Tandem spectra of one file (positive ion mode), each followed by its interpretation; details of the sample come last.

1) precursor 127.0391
m/z 53.0394: 99 <C4H5+>, m/z 55.0187: 226 <C3H3O+>, m/z 55.0550: 36 <C4H7+>, m/z 57.0344: 246 <C3H5O+>, m/z 69.9626: 28
m/z 71.0499: 180 <C4H7O+>, m/z 81.0343: 72 <C5H5O+>, m/z 107.1284: 31, m/z 127.0391: 999 <C6H7O3+ (precursor)>
ID: Composition C6H7O3+; not identified further. It comes off at 424 s.

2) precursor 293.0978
m/z 56.0503: 109 <C3H6N+>, m/z 60.0453: 70 <C2H6NO+>, m/z 74.0608: 200 <C3H8NO+>, m/z 86.0607: 236 <C4H8NO+>, m/z 88.0397: 96 <C3H6NO2+>
m/z 102.0555: 38 <C4H8NO2+>, m/z 114.0554: 121 <C5H8NO2+>, m/z 122.1070: 39, m/z 132.0656: 866 <C5H10NO3+>, m/z 160.0605: 999 <C6H10NO4+ (piece *CCN(CC(=O)O)CC(=O)O)>
m/z 247.0942: 53 <C9H15N2O6+>, m/z 270.1817: 41, m/z 293.0982: 434 <C10H17N2O8+ (precursor)>
ID: Level 2: EDTA | C10H16N2O8 | [M+H]+ | O=C(O)CN(CCN(CC(=O)O)CC(=O)O)CC(=O)O. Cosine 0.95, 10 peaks. It comes off at 428 s.

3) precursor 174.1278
m/z 57.0345: 25, m/z 57.0707: 30, m/z 86.0970: 30, m/z 105.0019: 24, m/z 118.0655: 106 <C8H8N+>
m/z 132.0812: 218 <C9H10N+>, m/z 144.0811: 34 <C10H10N+>, m/z 145.0884: 53 <C10H11N+•>, m/z 158.0965: 39 <C11H12N+>, m/z 159.1045: 66 <C11H13N+•>
m/z 174.1278: 999 <C12H16N+ (precursor)>
ID: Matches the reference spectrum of 2,2,4-Trimethyl-1,2-dihydroquinoline. Formula C12H15N, ion [M+H]+, structure c1cccc2c1C(C)=CC(C)(C)N2. Class: Quinolines and derivatives. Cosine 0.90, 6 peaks. It comes off at 420 s.

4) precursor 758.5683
m/z 60.0816: 246 <C3H10N+>, m/z 71.0736: 67, m/z 86.0971: 662 <C5H12N+>, m/z 102.9770: 24, m/z 104.1070: 36
m/z 125.0000: 274 <C2H6O4P+>, m/z 128.8529: 26, m/z 184.0733: 999 <C5H15NO4P+>, m/z 207.2126: 27, m/z 242.9917: 30
m/z 502.2687: 25, m/z 538.2482: 23, m/z 539.5751: 24, m/z 758.5701: 251 <C42H81NO8P+ (precursor)>
ID: PC 34:2, C42H80NO8P, [M+H]+; phosphatidylcholine by its class-specific fragments. It comes off at 417 s.

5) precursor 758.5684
m/z 56.0503: 36, m/z 60.0816: 208 <C3H10N+>, m/z 71.0737: 86, m/z 86.0970: 700 <C5H12N+>, m/z 98.9847: 31
m/z 104.1077: 37, m/z 112.8923: 20, m/z 124.9999: 298 <C2H6O4P+>, m/z 153.1016: 21, m/z 184.0733: 999 <C5H15NO4P+>
m/z 208.0236: 24, m/z 279.1384: 24, m/z 337.0214: 22, m/z 440.0553: 23, m/z 499.0113: 23
m/z 718.7747: 22, m/z 758.5701: 186 <C42H81NO8P+ (precursor)>
ID: phosphatidylcholine; PC 34:2; C42H80NO8P; [M+H]+. Sum composition; the individual chains are not resolved. It comes off at 423 s.

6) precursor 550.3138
m/z 55.0187: 60 <C3H3O+>, m/z 55.0550: 41 <C4H7+>, m/z 60.0816: 355 <C3H10N+>, m/z 71.0737: 98, m/z 86.0971: 639 <C5H12N+>
m/z 104.1075: 999 <C5H14NO+>, m/z 125.0000: 273 <C2H6O4P+>, m/z 184.0735: 821 <C5H15NO4P+>, m/z 207.9269: 24, m/z 508.3062: 31
m/z 550.3139: 624 <C26H49NO9P+ (precursor)>
ID: Composition C26H49NO9P+; not identified further. Class: Glycerophospholipids. It comes off at 428 s.

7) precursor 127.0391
m/z 53.0395: 71 <C4H5+>, m/z 55.0186: 211 <C3H3O+>, m/z 55.0551: 43 <C4H7+>, m/z 57.0343: 191 <C3H5O+>, m/z 71.0499: 128 <C4H7O+>
m/z 81.0341: 49 <C5H5O+>, m/z 81.0455: 29, m/z 81.0708: 56, m/z 88.0125: 33, m/z 99.0445: 62 <C5H7O2+>
m/z 127.0393: 999 <C6H7O3+ (precursor)>
ID: Composition C6H7O3+; not identified further. It comes off at 418 s.

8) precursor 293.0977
m/z 56.0503: 120 <C3H6N+>, m/z 60.0452: 123 <C2H6NO+>, m/z 67.0756: 39, m/z 74.0607: 165 <C3H8NO+>, m/z 77.0875: 36
m/z 81.0704: 51, m/z 86.0605: 272 <C4H8NO+>, m/z 88.0398: 130 <C3H6NO2+>, m/z 102.0551: 91 <C4H8NO2+>, m/z 114.0552: 162 <C5H8NO2+>
m/z 132.0656: 809 <C5H10NO3+>, m/z 160.0604: 999 <C6H10NO4+ (piece *CCN(CC(=O)O)CC(=O)O)>, m/z 175.1266: 41, m/z 199.9154: 47, m/z 247.0933: 55 <C9H15N2O6+>
m/z 293.0977: 451 <C10H17N2O8+ (precursor)>
ID: C10H16N2O8, seen as [M+H]+. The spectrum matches EDTA, C(C(=O)O)N(CCN(CC(=O)O)CC(=O)O)CC(=O)O (MSI level 2). Isomers are not excluded. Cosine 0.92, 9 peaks. It comes off at 421 s.

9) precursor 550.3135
m/z 60.0816: 283 <C3H10N+>, m/z 71.0736: 89, m/z 86.0971: 655 <C5H12N+>, m/z 98.9846: 43 <H4O4P+>, m/z 104.1075: 616 <C5H14NO+>
m/z 125.0000: 301 <C2H6O4P+>, m/z 184.0734: 999 <C5H15NO4P+>, m/z 550.3142: 703 <C26H49NO9P+ (precursor)>
ID: Composition C26H49NO9P+; not identified further. Class: Glycerophospholipids. It comes off at 420 s.

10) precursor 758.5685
m/z 56.0503: 32, m/z 60.0816: 215 <C3H10N+>, m/z 71.0736: 53, m/z 86.0970: 543 <C5H12N+>, m/z 104.1072: 37
m/z 125.0001: 234 <C2H6O4P+>, m/z 184.0734: 999 <C5H15NO4P+>, m/z 758.5704: 188 <C42H81NO8P+ (precursor)>
ID: Level 3: PC 34:2 | C42H80NO8P | [M+H]+. Sum composition; the individual chains are not resolved. It comes off at 430 s.

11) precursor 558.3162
m/z 67.0549: 237 <C5H7+>, m/z 71.0736: 94, m/z 79.0549: 77 <C6H7+>, m/z 81.0706: 247 <C6H9+>, m/z 86.0971: 603 <C5H12N+>
m/z 93.0703: 96 <C7H9+>, m/z 95.0861: 152 <C7H11+>, m/z 104.1072: 78 <C5H14NO+>, m/z 146.9818: 508 <C2H5NaO4P+>, m/z 335.2584: 71
m/z 375.2501: 353, m/z 558.3163: 999 <C26H50NNaO8P+ (precursor)>
ID: Ion C26H50NNaO8P+, likely [M+Na]+ of C26H50NO8P; structure open. Class: Glycerophospholipids. It comes off at 427 s.

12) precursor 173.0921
m/z 55.0550: 64 <C4H7+>, m/z 56.0504: 295 <C3H6N+>, m/z 58.0660: 819 <C3H8N+>, m/z 86.0972: 378 <C5H12N+>, m/z 90.9038: 119
m/z 94.9532: 52, m/z 99.0923: 113 <C5H11N2+>, m/z 101.1078: 68 <C5H13N2+>, m/z 102.0554: 577 <C4H8NO2+>, m/z 110.1448: 53
m/z 145.0973: 999 <C6H13N2O2+>, m/z 149.9410: 154, m/z 150.0144: 93, m/z 173.0924: 269 <C7H13N2O3+ (precursor)>
ID: Composition C7H13N2O3+; not identified further. Class: Carboxylic acids and derivatives. It comes off at 429 s.

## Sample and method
Species: Mus musculus
Instrument: Q Exactive
Preparation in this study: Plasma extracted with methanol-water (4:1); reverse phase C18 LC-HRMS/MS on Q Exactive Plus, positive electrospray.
Sample: method: C18 positive, Q Exactive Plus; health: healthy; treatment: control diet; extract: methanol-water (4:1); strain: C57Bl/6j; material: blood plasma
Title: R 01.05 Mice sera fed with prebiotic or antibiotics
Tags: C57Bl/6, Mice, plasma
